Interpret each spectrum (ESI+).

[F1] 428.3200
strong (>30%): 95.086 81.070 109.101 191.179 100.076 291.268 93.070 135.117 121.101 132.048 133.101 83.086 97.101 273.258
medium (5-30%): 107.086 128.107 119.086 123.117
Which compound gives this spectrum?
Best ion formula, uncertain: C24H46NO3S+. Confidence 0.52. RT 670 s.
Peak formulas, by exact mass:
- 291.268 C20H35O+
- 273.258 C20H33+
- 191.179 C14H23+
- 135.117 C10H15+
- 133.101 C10H13+
- 132.048 C5H10NOS+
- 128.107 C7H14NO+
- 123.117 C9H15+
- 121.101 C9H13+
- 119.086 C9H11+
- 109.101 C8H13+
- 107.086 C8H11+
- 100.076 C5H10NO+
- 97.101 C7H13+
- 95.086 C7H11+
- 93.070 C7H9+
- 83.086 C6H11+
- 81.070 C6H9+

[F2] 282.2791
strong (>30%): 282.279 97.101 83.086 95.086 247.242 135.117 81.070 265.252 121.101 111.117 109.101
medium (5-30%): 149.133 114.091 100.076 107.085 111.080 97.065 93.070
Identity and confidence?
Ion formula C18H36NO+; adduct and structure open. Likely class: Fatty Acyls. Confidence 1.00. RT 671 s.
Peak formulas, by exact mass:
- 282.279 precursor
- 265.252 C18H33O+ (loss of NH3)
- 247.242 C18H31+ (loss of H2O + NH3)
- 149.133 C11H17+
- 135.117 C10H15+
- 121.101 C9H13+
- 114.091 C6H12NO+
- 111.117 C8H15+
- 111.080 C7H11O+
- 109.101 C8H13+
- 107.085 C8H11+
- 100.076 C5H10NO+
- 97.101 C7H13+
- 97.065 C6H9O+
- 95.086 C7H11+
- 93.070 C7H9+
- 83.086 C6H11+
- 81.070 C6H9+

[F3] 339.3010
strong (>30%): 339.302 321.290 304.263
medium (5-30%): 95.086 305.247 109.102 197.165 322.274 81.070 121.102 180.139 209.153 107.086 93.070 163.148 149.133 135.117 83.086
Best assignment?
Ion formula C20H39N2O2+; adduct and structure open. Confidence 1.00. RT 673 s.
Peak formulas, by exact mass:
- 339.302 precursor
- 322.274 C20H36NO2+ (loss of NH3)
- 321.290 C20H37N2O+ (loss of H2O)
- 304.263 C20H34NO+ (loss of H2O + NH3)
- 209.153 C13H21O2+
- 197.165 C11H21N2O+
- 180.139 C11H18NO+
- 163.148 C12H19+
- 149.133 C11H17+
- 135.117 C10H15+
- 121.102 C9H13+
- 109.102 C8H13+
- 107.086 C8H11+
- 95.086 C7H11+
- 93.070 C7H9+
- 83.086 C6H11+
- 81.070 C6H9+

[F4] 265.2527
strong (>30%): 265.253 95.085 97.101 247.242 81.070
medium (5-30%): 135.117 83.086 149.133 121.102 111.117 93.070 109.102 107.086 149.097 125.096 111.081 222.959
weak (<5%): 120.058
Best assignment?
Ion formula C18H33O+; adduct and structure open. Likely class: Fatty Acyls. Confidence 1.00. RT 673 s.
Peak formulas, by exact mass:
- 265.253 precursor
- 247.242 C18H31+ (loss of H2O)
- 149.133 C11H17+
- 135.117 C10H15+
- 125.096 C8H13O+
- 121.102 C9H13+
- 111.117 C8H15+
- 111.081 C7H11O+
- 109.102 C8H13+
- 107.086 C8H11+
- 97.101 C7H13+
- 95.085 C7H11+
- 93.070 C7H9+
- 83.086 C6H11+
- 81.070 C6H9+

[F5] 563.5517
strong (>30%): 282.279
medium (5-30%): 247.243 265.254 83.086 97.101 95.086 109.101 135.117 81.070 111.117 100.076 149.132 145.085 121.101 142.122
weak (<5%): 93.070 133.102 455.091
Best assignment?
Ion formula C36H71N2O2+; adduct and structure open. Likely class: Fatty Acyls. Confidence 1.00. RT 674 s.
Peak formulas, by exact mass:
- 282.279 C18H36NO+
- 247.243 C18H31+
- 149.132 C11H17+
- 142.122 C8H16NO+
- 135.117 C10H15+
- 133.102 C10H13+
- 121.101 C9H13+
- 111.117 C8H15+
- 109.101 C8H13+
- 100.076 C5H10NO+
- 97.101 C7H13+
- 95.086 C7H11+
- 93.070 C7H9+
- 83.086 C6H11+
- 81.070 C6H9+

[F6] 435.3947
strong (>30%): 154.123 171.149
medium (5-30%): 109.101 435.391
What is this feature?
Ion formula C27H51N2O2+; adduct and structure open. Confidence 1.00. RT 677 s.
Peak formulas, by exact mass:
- 435.391 precursor
- 171.149 C9H19N2O+
- 154.123 C9H16NO+
- 109.101 C8H13+

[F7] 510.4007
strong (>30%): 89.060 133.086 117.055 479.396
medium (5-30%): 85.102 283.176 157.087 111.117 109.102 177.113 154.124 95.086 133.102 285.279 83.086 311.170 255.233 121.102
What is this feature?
Likely formula C26H52O8 ([M+NH4]+, ion C26H56NO8+). Confidence 0.92. RT 679 s.
Peak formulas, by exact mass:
- 311.170 C13H27O8+
- 285.279 C18H37O2+
- 283.176 C12H27O7+
- 255.233 C16H31O2+
- 177.113 C8H17O4+
- 157.087 C8H13O3+
- 154.124 C9H16NO+
- 133.102 C10H13+
- 133.086 C6H13O3+
- 121.102 C9H13+
- 117.055 C5H9O3+
- 111.117 C8H15+
- 109.102 C8H13+
- 95.086 C7H11+
- 89.060 C4H9O2+
- 85.102 C6H13+
- 83.086 C6H11+

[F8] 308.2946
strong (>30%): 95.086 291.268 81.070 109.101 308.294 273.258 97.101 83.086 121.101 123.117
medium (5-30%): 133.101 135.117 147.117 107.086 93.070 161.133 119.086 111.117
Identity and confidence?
Ion formula C20H38NO+; adduct and structure open. Confidence 1.00. RT 680 s.
Peak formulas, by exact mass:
- 308.294 precursor
- 291.268 C20H35O+ (loss of NH3)
- 273.258 C20H33+ (loss of H2O + NH3)
- 161.133 C12H17+
- 147.117 C11H15+
- 135.117 C10H15+
- 133.101 C10H13+
- 123.117 C9H15+
- 121.101 C9H13+
- 119.086 C9H11+
- 111.117 C8H15+
- 109.101 C8H13+
- 107.086 C8H11+
- 97.101 C7H13+
- 95.086 C7H11+
- 93.070 C7H9+
- 83.086 C6H11+
- 81.070 C6H9+

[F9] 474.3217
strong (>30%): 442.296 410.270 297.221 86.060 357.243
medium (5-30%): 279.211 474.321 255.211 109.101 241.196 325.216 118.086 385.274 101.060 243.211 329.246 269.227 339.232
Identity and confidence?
Best ion formula, uncertain: C28H44NO5+. Confidence 0.51. RT 680 s.
Peak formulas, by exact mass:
- 474.321 precursor
- 442.296 C27H40NO4+ (loss of CH4O)
- 410.270 C26H36NO3+ (loss of C2H8O2)
- 385.274 C25H37O3+ (loss of C3H7NO2)
- 357.243 C23H33O3+
- 339.232 C23H31O2+
- 325.216 C22H29O2+
- 297.221 C21H29O+
- 279.211 C21H27+
- 269.227 C20H29+
- 255.211 C19H27+
- 243.211 C18H27+
- 241.196 C18H25+
- 118.086 C5H12NO2+
- 109.101 C8H13+
- 101.060 C5H9O2+
- 86.060 C4H8NO+

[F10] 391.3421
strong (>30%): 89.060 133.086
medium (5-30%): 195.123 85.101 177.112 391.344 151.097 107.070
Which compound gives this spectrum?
Ion formula C22H47O5+; adduct and structure open. Likely class: Organooxygen compounds. Confidence 1.00. RT 680 s.
Peak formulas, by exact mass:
- 391.344 precursor
- 195.123 C8H19O5+
- 151.097 C6H15O4+
- 107.070 C4H11O3+
- 85.101 C6H13+

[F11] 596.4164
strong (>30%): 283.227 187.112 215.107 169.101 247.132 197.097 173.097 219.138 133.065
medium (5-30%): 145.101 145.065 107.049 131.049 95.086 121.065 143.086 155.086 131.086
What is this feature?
Likely formula C33H54O8 ([M+NH4]+, ion C33H58NO8+). Confidence 0.98. RT 683 s.
Peak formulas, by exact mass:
- 283.227 C17H31O3+
- 247.132 C15H19O3+
- 219.138 C14H19O2+
- 215.107 C14H15O2+
- 197.097 C14H13O+
- 187.112 C13H15O+
- 173.097 C12H13O+
- 169.101 C13H13+
- 155.086 C12H11+
- 145.101 C11H13+
- 145.065 C10H9O+
- 143.086 C11H11+
- 133.065 C9H9O+
- 131.086 C10H11+
- 131.049 C9H7O+
- 121.065 C8H9O+
- 107.049 C7H7O+
- 95.086 C7H11+

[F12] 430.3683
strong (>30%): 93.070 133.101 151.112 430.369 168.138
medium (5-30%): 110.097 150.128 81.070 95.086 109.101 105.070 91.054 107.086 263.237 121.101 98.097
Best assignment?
Ion formula C28H48NO2+; adduct and structure open. Confidence 1.00. RT 684 s.
Peak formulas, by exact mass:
- 430.369 precursor
- 263.237 C18H31O+
- 168.138 C10H18NO+
- 151.112 C10H15O+
- 150.128 C10H16N+
- 133.101 C10H13+
- 121.101 C9H13+
- 110.097 C7H12N+
- 109.101 C8H13+
- 107.086 C8H11+
- 105.070 C8H9+
- 98.097 C6H12N+
- 95.086 C7H11+
- 93.070 C7H9+
- 91.054 C7H7+
- 81.070 C6H9+

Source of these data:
Source given for the study: environmental samples
Instrument: Q Exactive
Preparation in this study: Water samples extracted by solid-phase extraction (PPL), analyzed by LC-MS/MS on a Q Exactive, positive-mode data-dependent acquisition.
Extract: solid-phase extraction (PPL)
Material: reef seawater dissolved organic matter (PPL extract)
Setting: coral reef, Moorea
Title: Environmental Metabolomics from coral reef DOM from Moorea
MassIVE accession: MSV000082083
